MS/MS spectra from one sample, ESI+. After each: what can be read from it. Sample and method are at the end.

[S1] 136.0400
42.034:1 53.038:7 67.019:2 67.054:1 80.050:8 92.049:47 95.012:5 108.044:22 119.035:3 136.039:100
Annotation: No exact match. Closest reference: Isonicotinic acid, O=C(O)c1ccncc1 ([M+H]+ 124.0393), shifted by +12.0000 (+C). 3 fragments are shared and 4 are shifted. Formula C7H5NO2, [M+H]+. Treat the relationship as a lead only. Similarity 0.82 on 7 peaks. Eluted at 6.9 min.
Peak assignments: 136.039 = C7H6NO2+ precursor; 108.044 = C6H6NO+ (loss of CO); 92.049 = C6H6N+ (loss of CO2); 80.050 = C5H6N+ (loss of C2O2); 53.038 = C4H5+ (loss of C3HNO2)

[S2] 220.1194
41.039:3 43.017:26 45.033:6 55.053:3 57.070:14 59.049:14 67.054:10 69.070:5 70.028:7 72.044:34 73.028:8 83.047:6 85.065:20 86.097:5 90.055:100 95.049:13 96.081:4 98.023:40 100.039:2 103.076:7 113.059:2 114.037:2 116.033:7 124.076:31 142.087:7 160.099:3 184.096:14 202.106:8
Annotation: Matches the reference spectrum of pantothenic acid. Formula C9H17NO5, ion [M+H]+, structure CC(C)(CO)C(O)C(=O)NCCC(=O)O. Class: Organooxygen compounds. Eluted at 7.1 min.
Peak assignments: 202.106 = C9H16NO4+ (loss of H2O); 184.096 = C9H14NO3+ (loss of 2 H2O); 124.076 = C7H10NO+ (loss of C2H8O4); 116.033 = C4H6NO3+ (*C(=O)NCCC(=O)O); 113.059 = C6H9O2+ (loss of C3H9NO3); 103.076 = C5H11O2+ (*C(O)C(C)(C)CO); 100.039 = C4H6NO2+ (loss of C5H12O3); 98.023 = C4H4NO2+ (loss of C5H14O3); 96.081 = C6H10N+ (loss of C3H8O5); 95.049 = C6H7O+ (loss of C3H11NO4); 90.055 = C3H8NO2+ (loss of C6H10O3); 86.097 = C5H12N+ (loss of C4H6O5); 85.065 = C5H9O+ (loss of C4H9NO4); 73.028 = C3H5O2+ (loss of C6H13NO3); 72.044 = C3H6NO+ (loss of C6H12O4); 70.028 = C3H4NO+ (loss of C6H14O4); 69.070 = C5H9+ (loss of C4H9NO5); 67.054 = C5H7+ (loss of C4H11NO5); 59.049 = C3H7O+ (loss of C6H11NO4); 57.070 = C4H9+ (loss of C5H9NO5); 55.053 = C4H7+ (loss of C5H11NO5); 45.033 = C2H5O+ (loss of C7H13NO4); 43.017 = C2H3O+ (loss of C7H15NO4); 41.039 = C3H5+ (loss of C6H13NO5)

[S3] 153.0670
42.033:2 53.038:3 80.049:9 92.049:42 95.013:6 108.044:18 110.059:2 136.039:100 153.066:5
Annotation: The ion is C7H9N2O2+. Eluted at 6.8 min.
Peak assignments: 153.066 = C7H9N2O2+ precursor; 136.039 = C7H6NO2+ (loss of NH3); 108.044 = C6H6NO+ (loss of CH3NO); 95.013 = C5H3O2+ (loss of C2H6N2); 92.049 = C6H6N+ (loss of CH3NO2); 80.049 = C5H6N+ (loss of C2H3NO2)

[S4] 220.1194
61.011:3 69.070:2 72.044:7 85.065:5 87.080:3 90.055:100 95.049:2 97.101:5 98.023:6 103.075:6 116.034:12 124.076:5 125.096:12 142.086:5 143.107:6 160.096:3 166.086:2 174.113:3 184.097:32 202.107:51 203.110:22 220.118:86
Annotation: Putatively pantothenic acid (C9H17NO5, [M+H]+): C(O)(C(=O)NCCC(=O)O)C(C)(C)CO. (Organic oxygen compounds > Organooxygen compounds). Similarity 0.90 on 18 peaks. Eluted at 7.6 min.
Peak assignments: 220.118 = C9H18NO5+ precursor; 202.107 = C9H16NO4+ (loss of H2O); 184.097 = C9H14NO3+ (loss of 2 H2O); 174.113 = C8H16NO3+ (loss of CH2O2); 166.086 = C9H12NO2+ (loss of 3 H2O); 160.096 = C7H14NO3+ (*CNC(=O)C(O)C(C)(C)CO); 142.086 = C7H12NO2+ (loss of C2H6O3); 124.076 = C7H10NO+ (loss of C2H8O4); 116.034 = C4H6NO3+ (*C(=O)NCCC(=O)O); 103.075 = C5H11O2+ (*C(O)C(C)(C)CO); 98.023 = C4H4NO2+ (loss of C5H14O3); 95.049 = C6H7O+ (loss of C3H11NO4); 90.055 = C3H8NO2+ (loss of C6H10O3); 87.080 = C5H11O+ (loss of C4H7NO4); 85.065 = C5H9O+ (loss of C4H9NO4); 72.044 = C3H6NO+ (loss of C6H12O4); 69.070 = C5H9+ (loss of C4H9NO5)

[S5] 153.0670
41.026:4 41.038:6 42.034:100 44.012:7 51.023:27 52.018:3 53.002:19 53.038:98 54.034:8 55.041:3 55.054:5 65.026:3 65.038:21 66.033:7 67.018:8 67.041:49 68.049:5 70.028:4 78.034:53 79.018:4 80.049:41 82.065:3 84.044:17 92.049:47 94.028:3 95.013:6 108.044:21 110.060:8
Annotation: The ion is C7H9N2O2+. Likely class: Pyridines and derivatives. Eluted at 7.4 min.
Peak assignments: 110.060 = C6H8NO+ (loss of HNCO); 108.044 = C6H6NO+ (loss of CH3NO); 95.013 = C5H3O2+ (loss of C2H6N2); 92.049 = C6H6N+ (loss of CH3NO2); 84.044 = C4H6NO+ (loss of C3H3NO); 80.049 = C5H6N+ (loss of C2H3NO2); 79.018 = C5H3O+ (loss of C2H6N2O); 78.034 = C5H4N+ (loss of C2H5NO2); 68.049 = C4H6N+ (loss of C3H3NO2); 67.018 = C4H3O+ (loss of C3H6N2O); 66.033 = C4H4N+ (loss of C3H5NO2); 65.038 = C5H5+ (loss of C2H4N2O2); 55.054 = C4H7+ (loss of C3H2N2O2); 54.034 = C3H4N+ (loss of C4H5NO2); 53.038 = C4H5+ (loss of C3H4N2O2); 53.002 = C3HO+ (loss of C4H8N2O); 51.023 = C4H3+ (loss of C3H6N2O2); 44.012 = CH2NO+ (loss of C6H7NO); 42.034 = C2H4N+ (loss of C5H5NO2); 41.038 = C3H5+ (loss of C4H4N2O2)

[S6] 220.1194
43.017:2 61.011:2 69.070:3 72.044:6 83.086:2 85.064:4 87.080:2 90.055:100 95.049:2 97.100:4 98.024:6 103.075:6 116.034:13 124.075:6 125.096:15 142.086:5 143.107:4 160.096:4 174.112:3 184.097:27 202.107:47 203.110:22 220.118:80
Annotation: Neutral formula C9H17NO5 ([M+H]+); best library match pantothenic acid, SMILES C(=O)(O)CCNC(=O)C(O)C(C)(C)CO. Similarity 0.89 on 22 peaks. Eluted at 7.6 min.
Peak assignments: 220.118 = C9H18NO5+ precursor; 202.107 = C9H16NO4+ (loss of H2O); 184.097 = C9H14NO3+ (loss of 2 H2O); 174.112 = C8H16NO3+ (loss of CH2O2); 160.096 = C7H14NO3+ (*CNC(=O)C(O)C(C)(C)CO); 142.086 = C7H12NO2+ (loss of C2H6O3); 124.075 = C7H10NO+ (loss of C2H8O4); 116.034 = C4H6NO3+ (*C(=O)NCCC(=O)O); 103.075 = C5H11O2+ (*C(O)C(C)(C)CO); 98.024 = C4H4NO2+ (loss of C5H14O3); 95.049 = C6H7O+ (loss of C3H11NO4); 90.055 = C3H8NO2+ (loss of C6H10O3); 87.080 = C5H11O+ (loss of C4H7NO4); 85.064 = C5H9O+ (loss of C4H9NO4); 72.044 = C3H6NO+ (loss of C6H12O4); 69.070 = C5H9+ (loss of C4H9NO5)

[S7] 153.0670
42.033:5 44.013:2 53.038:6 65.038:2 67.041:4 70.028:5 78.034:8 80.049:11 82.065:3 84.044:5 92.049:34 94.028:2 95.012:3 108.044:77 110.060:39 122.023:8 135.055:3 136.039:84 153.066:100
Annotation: Level 2: N1-Methyl-2-pyridone-5-carboxamide | C7H8N2O2 | [M+H]+ | Cn1cc(C(=N)O)ccc1=O. Compound class: Organoheterocyclic compounds / Pyridines and derivatives. Eluted at 7.4 min.
Peak assignments: 153.066 = C7H9N2O2+ precursor; 136.039 = C7H6NO2+ (loss of NH3); 135.055 = C7H7N2O+ (loss of H2O); 122.023 = C6H4NO2+ (loss of CH5N); 110.060 = C6H8NO+ (loss of HNCO); 108.044 = C6H6NO+ (loss of CH3NO); 94.028 = C5H4NO+ (loss of C2H5NO); 92.049 = C6H6N+ (loss of CH3NO2); 84.044 = C4H6NO+ (loss of C3H3NO); 82.065 = C5H8N+ (loss of C2HNO2); 80.049 = C5H6N+ (loss of C2H3NO2); 78.034 = C5H4N+ (loss of C2H5NO2); 70.028 = C3H4NO+ (loss of C4H5NO); 65.038 = C5H5+ (loss of C2H4N2O2); 53.038 = C4H5+ (loss of C3H4N2O2); 44.013 = CH2NO+ (loss of C6H7NO); 42.033 = C2H4N+ (loss of C5H5NO2)

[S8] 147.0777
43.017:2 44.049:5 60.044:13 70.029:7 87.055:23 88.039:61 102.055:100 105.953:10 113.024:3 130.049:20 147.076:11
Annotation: Asparagine methyl ester, C5H10N2O3, [M+H]+, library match (level 2). SMILES COC(=O)C(N)CC(N)=O. Compound class: Organic acids and derivatives / Carboxylic acids and derivatives. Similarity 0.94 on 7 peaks. Eluted at 7.5 min.
Peak assignments: 147.076 = C5H11N2O3+ precursor; 130.049 = C5H8NO3+ (loss of NH3); 102.055 = C4H8NO2+ (loss of CH3NO); 88.039 = C3H6NO2+ (loss of C2H5NO); 87.055 = C3H7N2O+ (loss of C2H4O2); 70.029 = C3H4NO+ (loss of C2H7NO2); 60.044 = C2H6NO+ (loss of C3H5NO2)

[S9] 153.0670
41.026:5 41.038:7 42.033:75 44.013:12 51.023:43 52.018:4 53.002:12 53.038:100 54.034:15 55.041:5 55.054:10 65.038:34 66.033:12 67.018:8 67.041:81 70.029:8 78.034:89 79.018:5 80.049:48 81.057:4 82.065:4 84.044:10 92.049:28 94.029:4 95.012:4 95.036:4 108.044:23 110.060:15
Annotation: N1-Methyl-2-pyridone-5-carboxamide, C7H8N2O2, [M+H]+, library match (level 2). SMILES Cn1cc(C(=N)O)ccc1=O. Class: Organoheterocyclic compounds > Pyridines and derivatives. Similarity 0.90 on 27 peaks. Eluted at 7.4 min.
Peak assignments: 110.060 = C6H8NO+ (loss of HNCO); 108.044 = C6H6NO+ (loss of CH3NO); 94.029 = C5H4NO+ (loss of C2H5NO); 92.049 = C6H6N+ (loss of CH3NO2); 84.044 = C4H6NO+ (loss of C3H3NO); 82.065 = C5H8N+ (loss of C2HNO2); 80.049 = C5H6N+ (loss of C2H3NO2); 79.018 = C5H3O+ (loss of C2H6N2O); 78.034 = C5H4N+ (loss of C2H5NO2); 70.029 = C3H4NO+ (loss of C4H5NO); 66.033 = C4H4N+ (loss of C3H5NO2); 65.038 = C5H5+ (loss of C2H4N2O2); 55.054 = C4H7+ (loss of C3H2N2O2); 54.034 = C3H4N+ (loss of C4H5NO2); 53.038 = C4H5+ (loss of C3H4N2O2); 51.023 = C4H3+ (loss of C3H6N2O2); 44.013 = CH2NO+ (loss of C6H7NO); 42.033 = C2H4N+ (loss of C5H5NO2); 41.038 = C3H5+ (loss of C4H4N2O2)

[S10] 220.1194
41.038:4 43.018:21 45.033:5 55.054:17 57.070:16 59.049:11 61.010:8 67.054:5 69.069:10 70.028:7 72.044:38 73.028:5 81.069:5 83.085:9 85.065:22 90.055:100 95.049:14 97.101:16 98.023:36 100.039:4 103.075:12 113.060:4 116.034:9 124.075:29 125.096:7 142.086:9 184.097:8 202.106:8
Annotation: Putatively pantothenic acid (C9H17NO5, [M+H]+): CC(C)(CO)C(O)C(=O)NCCC(=O)O Stereochemistry is not determined. Compound class: Organooxygen compounds. Eluted at 7.6 min.
Peak assignments: 202.106 = C9H16NO4+ (loss of H2O); 184.097 = C9H14NO3+ (loss of 2 H2O); 142.086 = C7H12NO2+ (loss of C2H6O3); 124.075 = C7H10NO+ (loss of C2H8O4); 116.034 = C4H6NO3+ (*C(=O)NCCC(=O)O); 113.060 = C6H9O2+ (loss of C3H9NO3); 103.075 = C5H11O2+ (*C(O)C(C)(C)CO); 100.039 = C4H6NO2+ (loss of C5H12O3); 98.023 = C4H4NO2+ (loss of C5H14O3); 95.049 = C6H7O+ (loss of C3H11NO4); 90.055 = C3H8NO2+ (loss of C6H10O3); 85.065 = C5H9O+ (loss of C4H9NO4); 73.028 = C3H5O2+ (loss of C6H13NO3); 72.044 = C3H6NO+ (loss of C6H12O4); 70.028 = C3H4NO+ (loss of C6H14O4); 69.069 = C5H9+ (loss of C4H9NO5); 67.054 = C5H7+ (loss of C4H11NO5); 59.049 = C3H7O+ (loss of C6H11NO4); 57.070 = C4H9+ (loss of C5H9NO5); 55.054 = C4H7+ (loss of C5H11NO5); 45.033 = C2H5O+ (loss of C7H13NO4); 43.018 = C2H3O+ (loss of C7H15NO4); 41.038 = C3H5+ (loss of C6H13NO5)

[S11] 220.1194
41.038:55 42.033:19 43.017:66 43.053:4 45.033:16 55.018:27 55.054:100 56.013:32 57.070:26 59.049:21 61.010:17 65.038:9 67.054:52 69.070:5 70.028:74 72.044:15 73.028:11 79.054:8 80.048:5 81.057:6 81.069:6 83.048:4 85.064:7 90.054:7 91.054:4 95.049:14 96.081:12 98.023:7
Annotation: Level 2: pantothenic acid | C9H17NO5 | [M+H]+ | CC(C)(CO)C(O)C(=O)NCCC(=O)O. Class: Organic oxygen compounds > Organooxygen compounds. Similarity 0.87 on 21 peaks. Eluted at 7.6 min.
Peak assignments: 98.023 = C4H4NO2+ (loss of C5H14O3); 96.081 = C6H10N+ (loss of C3H8O5); 95.049 = C6H7O+ (loss of C3H11NO4); 83.048 = C5H7O+ (loss of C4H11NO4); 79.054 = C6H7+ (loss of C3H11NO5); 72.044 = C3H6NO+ (loss of C6H12O4); 70.028 = C3H4NO+ (loss of C6H14O4); 67.054 = C5H7+ (loss of C4H11NO5); 65.038 = C5H5+ (loss of C4H13NO5); 59.049 = C3H7O+ (loss of C6H11NO4); 57.070 = C4H9+ (loss of C5H9NO5); 56.013 = C2H2NO+ (loss of C7H16O4); 55.054 = C4H7+ (loss of C5H11NO5); 55.018 = C3H3O+ (loss of C6H15NO4); 45.033 = C2H5O+ (loss of C7H13NO4); 43.017 = C2H3O+ (loss of C7H15NO4); 42.033 = C2H4N+ (loss of C7H14O5); 41.038 = C3H5+ (loss of C6H13NO5)

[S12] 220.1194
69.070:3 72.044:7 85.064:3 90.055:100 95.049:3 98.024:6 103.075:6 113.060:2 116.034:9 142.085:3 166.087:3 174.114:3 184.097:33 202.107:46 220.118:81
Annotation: pantothenic acid, C9H17NO5, [M+H]+, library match (level 2). SMILES CC(C)(CO)C(O)C(=O)NCCC(=O)O Regioisomers cannot be ruled out by MS2. Compound class: Organic oxygen compounds > Organooxygen compounds. Eluted at 7.1 min.
Peak assignments: 220.118 = C9H18NO5+ precursor; 202.107 = C9H16NO4+ (loss of H2O); 184.097 = C9H14NO3+ (loss of 2 H2O); 166.087 = C9H12NO2+ (loss of 3 H2O); 116.034 = C4H6NO3+ (*C(=O)NCCC(=O)O); 113.060 = C6H9O2+ (loss of C3H9NO3); 103.075 = C5H11O2+ (*C(O)C(C)(C)CO); 98.024 = C4H4NO2+ (loss of C5H14O3); 95.049 = C6H7O+ (loss of C3H11NO4); 90.055 = C3H8NO2+ (loss of C6H10O3); 85.064 = C5H9O+ (loss of C4H9NO4); 72.044 = C3H6NO+ (loss of C6H12O4); 69.070 = C5H9+ (loss of C4H9NO5)

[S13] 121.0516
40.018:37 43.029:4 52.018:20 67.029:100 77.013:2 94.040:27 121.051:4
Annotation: Purine, C5H4N4, [M+H]+, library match (level 2). SMILES c1ncc2nc[nH]c2n1. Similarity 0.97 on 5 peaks. Eluted at 7.6 min.
Peak assignments: 121.051 = C5H5N4+ precursor; 94.040 = C4H4N3+ (loss of HCN); 67.029 = C3H3N2+ (loss of C2H2N2); 52.018 = C3H2N+ (loss of C2H3N3); 40.018 = C2H2N+ (loss of C3H3N3)

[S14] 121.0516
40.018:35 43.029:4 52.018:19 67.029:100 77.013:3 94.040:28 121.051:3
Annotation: C5H4N4, seen as [M+H]+. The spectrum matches Purine, c1ncc2nc[nH]c2n1 (MSI level 2). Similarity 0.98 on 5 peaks. Eluted at 7.1 min.
Peak assignments: 121.051 = C5H5N4+ precursor; 94.040 = C4H4N3+ (loss of HCN); 67.029 = C3H3N2+ (loss of C2H2N2); 52.018 = C3H2N+ (loss of C2H3N3); 40.018 = C2H2N+ (loss of C3H3N3)

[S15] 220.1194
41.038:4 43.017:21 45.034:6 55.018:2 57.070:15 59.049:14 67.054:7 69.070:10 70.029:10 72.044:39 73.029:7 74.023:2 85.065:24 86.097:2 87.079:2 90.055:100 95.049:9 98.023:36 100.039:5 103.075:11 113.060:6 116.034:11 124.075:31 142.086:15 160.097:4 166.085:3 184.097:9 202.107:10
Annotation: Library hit: pantothenic acid; C9H17NO5; [M+H]+; CC(C)(CO)C(O)C(=O)NCCC(=O)O. (Organooxygen compounds). Eluted at 7.1 min.
Peak assignments: 202.107 = C9H16NO4+ (loss of H2O); 184.097 = C9H14NO3+ (loss of 2 H2O); 160.097 = C7H14NO3+ (*CNC(=O)C(O)C(C)(C)CO); 142.086 = C7H12NO2+ (loss of C2H6O3); 124.075 = C7H10NO+ (loss of C2H8O4); 116.034 = C4H6NO3+ (*C(=O)NCCC(=O)O); 113.060 = C6H9O2+ (loss of C3H9NO3); 103.075 = C5H11O2+ (*C(O)C(C)(C)CO); 100.039 = C4H6NO2+ (loss of C5H12O3); 98.023 = C4H4NO2+ (loss of C5H14O3); 95.049 = C6H7O+ (loss of C3H11NO4); 90.055 = C3H8NO2+ (loss of C6H10O3); 86.097 = C5H12N+ (loss of C4H6O5); 85.065 = C5H9O+ (loss of C4H9NO4); 74.023 = C2H4NO2+ (loss of C7H14O3); 73.029 = C3H5O2+ (loss of C6H13NO3); 72.044 = C3H6NO+ (loss of C6H12O4); 70.029 = C3H4NO+ (loss of C6H14O4); 69.070 = C5H9+ (loss of C4H9NO5); 67.054 = C5H7+ (loss of C4H11NO5); 59.049 = C3H7O+ (loss of C6H11NO4); 57.070 = C4H9+ (loss of C5H9NO5); 55.018 = C3H3O+ (loss of C6H15NO4); 45.034 = C2H5O+ (loss of C7H13NO4); 43.017 = C2H3O+ (loss of C7H15NO4); 41.038 = C3H5+ (loss of C6H13NO5)

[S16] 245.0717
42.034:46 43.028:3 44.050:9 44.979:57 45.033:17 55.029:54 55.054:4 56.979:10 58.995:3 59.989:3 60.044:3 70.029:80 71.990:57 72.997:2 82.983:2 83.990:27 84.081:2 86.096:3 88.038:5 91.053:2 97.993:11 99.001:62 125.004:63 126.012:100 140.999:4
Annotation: Ion C8H13N4O3S+, likely [M+H]+ of C8H12N4O3S; structure open. Eluted at 7.2 min.
Structure candidates for C8H12N4O3S [M+H]+, most likely first: CON=C(C(=O)NCCO)c1csc(N)n1 46%; none of these 54%
Peak assignments: 126.012 = C4H4N3S+ (loss of C4H9NO3); 125.004 = C4H3N3S+•; 99.001 = C3H3N2S+ (loss of C5H10N2O3); 97.993 = C3H2N2S+•; 88.038 = C3H6NO2+ (loss of C5H7N3OS); 83.990 = C3H2NS+ (loss of C5H11N3O3); 71.990 = C2H2NS+ (loss of C6H11N3O3); 70.029 = C3H4NO+ (loss of C5H9N3O2S); 56.979 = C2HS+ (loss of C6H12N4O3); 55.054 = C4H7+ (loss of C4H6N4O3S); 55.029 = C2H3N2+ (loss of C6H10N2O3S); 45.033 = C2H5O+; 44.979 = CHS+; 44.050 = C2H6N+; 42.034 = C2H4N+

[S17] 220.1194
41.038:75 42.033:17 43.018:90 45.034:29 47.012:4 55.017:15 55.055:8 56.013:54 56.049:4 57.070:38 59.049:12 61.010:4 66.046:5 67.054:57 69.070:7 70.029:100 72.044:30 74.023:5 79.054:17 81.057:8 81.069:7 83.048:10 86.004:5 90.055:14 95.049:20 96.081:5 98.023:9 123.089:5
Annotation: Putatively pantothenic acid (C9H17NO5, [M+H]+): CC(C)(CO)C(O)C(=O)NCCC(=O)O. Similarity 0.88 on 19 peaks. Eluted at 7.2 min.
Peak assignments: 98.023 = C4H4NO2+ (loss of C5H14O3); 96.081 = C6H10N+ (loss of C3H8O5); 95.049 = C6H7O+ (loss of C3H11NO4); 83.048 = C5H7O+ (loss of C4H11NO4); 79.054 = C6H7+ (loss of C3H11NO5); 72.044 = C3H6NO+ (loss of C6H12O4); 70.029 = C3H4NO+ (loss of C6H14O4); 67.054 = C5H7+ (loss of C4H11NO5); 59.049 = C3H7O+ (loss of C6H11NO4); 57.070 = C4H9+ (loss of C5H9NO5); 56.013 = C2H2NO+ (loss of C7H16O4); 55.055 = C4H7+ (loss of C5H11NO5); 55.017 = C3H3O+ (loss of C6H15NO4); 45.034 = C2H5O+ (loss of C7H13NO4); 43.018 = C2H3O+ (loss of C7H15NO4); 42.033 = C2H4N+ (loss of C7H14O5); 41.038 = C3H5+ (loss of C6H13NO5)

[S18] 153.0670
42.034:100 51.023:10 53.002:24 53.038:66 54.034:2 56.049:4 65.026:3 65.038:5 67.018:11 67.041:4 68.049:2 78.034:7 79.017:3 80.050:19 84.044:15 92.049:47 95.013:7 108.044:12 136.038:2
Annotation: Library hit: Cn1ccc(=O)c(C(N)=O)c1; C7H8N2O2; [M+H]+. Class: Organoheterocyclic compounds > Pyridines and derivatives. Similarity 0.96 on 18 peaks. Eluted at 6.8 min.
Peak assignments: 108.044 = C6H6NO+ (loss of CH3NO); 95.013 = C5H3O2+ (loss of C2H6N2); 92.049 = C6H6N+ (loss of CH3NO2); 84.044 = C4H6NO+ (loss of C3H3NO); 80.050 = C5H6N+ (loss of C2H3NO2); 79.017 = C5H3O+ (loss of C2H6N2O); 78.034 = C5H4N+ (loss of C2H5NO2); 68.049 = C4H6N+ (loss of C3H3NO2); 67.018 = C4H3O+ (loss of C3H6N2O); 56.049 = C3H6N+ (loss of C4H3NO2); 53.038 = C4H5+ (loss of C3H4N2O2); 53.002 = C3HO+ (loss of C4H8N2O); 51.023 = C4H3+ (loss of C3H6N2O2); 42.034 = C2H4N+ (loss of C5H5NO2)

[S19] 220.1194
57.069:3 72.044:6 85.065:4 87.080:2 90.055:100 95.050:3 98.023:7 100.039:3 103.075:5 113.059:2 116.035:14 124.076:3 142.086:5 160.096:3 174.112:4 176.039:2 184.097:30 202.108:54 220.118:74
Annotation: Putatively pantothenic acid (C9H17NO5, [M+H]+): C(C)(C)(CO)C(O)C(=O)NCCC(=O)O. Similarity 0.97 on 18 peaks. Eluted at 7.1 min.
Peak assignments: 220.118 = C9H18NO5+ precursor; 202.108 = C9H16NO4+ (loss of H2O); 184.097 = C9H14NO3+ (loss of 2 H2O); 174.112 = C8H16NO3+ (loss of CH2O2); 160.096 = C7H14NO3+ (*CNC(=O)C(O)C(C)(C)CO); 142.086 = C7H12NO2+ (loss of C2H6O3); 124.076 = C7H10NO+ (loss of C2H8O4); 116.035 = C4H6NO3+ (*C(=O)NCCC(=O)O); 113.059 = C6H9O2+ (loss of C3H9NO3); 103.075 = C5H11O2+ (*C(O)C(C)(C)CO); 100.039 = C4H6NO2+ (loss of C5H12O3); 98.023 = C4H4NO2+ (loss of C5H14O3); 95.050 = C6H7O+ (loss of C3H11NO4); 90.055 = C3H8NO2+ (loss of C6H10O3); 87.080 = C5H11O+ (loss of C4H7NO4); 85.065 = C5H9O+ (loss of C4H9NO4); 72.044 = C3H6NO+ (loss of C6H12O4); 57.069 = C4H9+ (loss of C5H9NO5)

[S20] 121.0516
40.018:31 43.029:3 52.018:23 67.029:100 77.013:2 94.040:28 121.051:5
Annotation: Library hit: Purine; C5H4N4; [M+H]+; n1cnc2[nH]cnc2c1. (Imidazopyrimidines). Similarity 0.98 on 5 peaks. Eluted at 7.1 min.
Peak assignments: 121.051 = C5H5N4+ precursor; 94.040 = C4H4N3+ (loss of HCN); 67.029 = C3H3N2+ (loss of C2H2N2); 52.018 = C3H2N+ (loss of C2H3N3); 40.018 = C2H2N+ (loss of C3H3N3)

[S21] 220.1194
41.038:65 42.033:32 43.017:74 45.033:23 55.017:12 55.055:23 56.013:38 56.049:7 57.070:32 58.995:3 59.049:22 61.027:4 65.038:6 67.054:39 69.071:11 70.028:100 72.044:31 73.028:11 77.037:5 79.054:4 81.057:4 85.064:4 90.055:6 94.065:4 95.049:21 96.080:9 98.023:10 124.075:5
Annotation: Neutral formula C9H17NO5 ([M+H]+); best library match pantothenic acid, SMILES C(=O)(NCCC(=O)O)C(O)C(C)(C)CO. (Organic oxygen compounds > Organooxygen compounds). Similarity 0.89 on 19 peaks. Eluted at 7.1 min.
Peak assignments: 124.075 = C7H10NO+ (loss of C2H8O4); 98.023 = C4H4NO2+ (loss of C5H14O3); 96.080 = C6H10N+ (loss of C3H8O5); 95.049 = C6H7O+ (loss of C3H11NO4); 79.054 = C6H7+ (loss of C3H11NO5); 72.044 = C3H6NO+ (loss of C6H12O4); 70.028 = C3H4NO+ (loss of C6H14O4); 67.054 = C5H7+ (loss of C4H11NO5); 65.038 = C5H5+ (loss of C4H13NO5); 59.049 = C3H7O+ (loss of C6H11NO4); 57.070 = C4H9+ (loss of C5H9NO5); 56.013 = C2H2NO+ (loss of C7H16O4); 55.055 = C4H7+ (loss of C5H11NO5); 55.017 = C3H3O+ (loss of C6H15NO4); 45.033 = C2H5O+ (loss of C7H13NO4); 43.017 = C2H3O+ (loss of C7H15NO4); 42.033 = C2H4N+ (loss of C7H14O5); 41.038 = C3H5+ (loss of C6H13NO5)

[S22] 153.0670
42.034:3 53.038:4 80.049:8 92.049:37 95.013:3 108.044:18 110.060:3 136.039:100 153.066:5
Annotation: The ion is C7H9N2O2+. Likely class: Pyridines and derivatives. Eluted at 6.8 min.
Peak assignments: 153.066 = C7H9N2O2+ precursor; 136.039 = C7H6NO2+ (loss of NH3); 108.044 = C6H6NO+ (loss of CH3NO); 92.049 = C6H6N+ (loss of CH3NO2); 80.049 = C5H6N+ (loss of C2H3NO2)

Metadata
Sample origin: Mus musculus
Acquired on: Agilent 6545 series quadrupole
Strain: C57BL/6
Time: day 6
Mouse group: B
Material: feces
Title: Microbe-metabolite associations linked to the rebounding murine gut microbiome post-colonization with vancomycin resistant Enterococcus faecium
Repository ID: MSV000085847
